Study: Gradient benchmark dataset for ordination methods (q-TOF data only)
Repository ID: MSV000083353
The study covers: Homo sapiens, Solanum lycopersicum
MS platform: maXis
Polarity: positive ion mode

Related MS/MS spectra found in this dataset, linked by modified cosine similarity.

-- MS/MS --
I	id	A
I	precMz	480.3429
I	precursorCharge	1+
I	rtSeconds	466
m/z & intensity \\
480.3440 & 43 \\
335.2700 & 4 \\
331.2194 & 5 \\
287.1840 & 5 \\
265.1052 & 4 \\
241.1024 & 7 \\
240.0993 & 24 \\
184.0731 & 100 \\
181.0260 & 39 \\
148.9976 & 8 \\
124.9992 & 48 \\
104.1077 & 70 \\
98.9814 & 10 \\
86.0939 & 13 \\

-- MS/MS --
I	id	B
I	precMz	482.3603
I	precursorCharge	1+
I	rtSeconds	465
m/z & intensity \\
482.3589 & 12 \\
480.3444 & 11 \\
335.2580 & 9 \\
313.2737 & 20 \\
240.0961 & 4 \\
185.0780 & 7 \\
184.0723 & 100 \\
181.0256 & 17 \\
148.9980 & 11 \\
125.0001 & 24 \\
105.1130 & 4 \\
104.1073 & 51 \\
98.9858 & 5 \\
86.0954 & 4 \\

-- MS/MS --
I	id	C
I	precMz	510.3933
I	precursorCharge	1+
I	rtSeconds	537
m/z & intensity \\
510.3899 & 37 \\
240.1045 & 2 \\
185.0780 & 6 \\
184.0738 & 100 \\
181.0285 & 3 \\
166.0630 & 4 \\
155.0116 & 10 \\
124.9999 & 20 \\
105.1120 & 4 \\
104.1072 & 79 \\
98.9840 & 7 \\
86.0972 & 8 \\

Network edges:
C = B +C2H4 (28.0331)
B = A +H2 (2.0174)

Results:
C: Lipid LPC O-18:0 (C26H56NO6P, [M+H]+), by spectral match. The spectrum gives chain length, not branching or attachment site.
B: C24H52NO6P, [M+H]+: LPC O-16:0 or an isomer (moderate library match). The spectrum gives chain length, not branching or attachment site.
A: C24H51NO6P+; most likely C24H50NO6P as [M+H]+. No structure assigned.
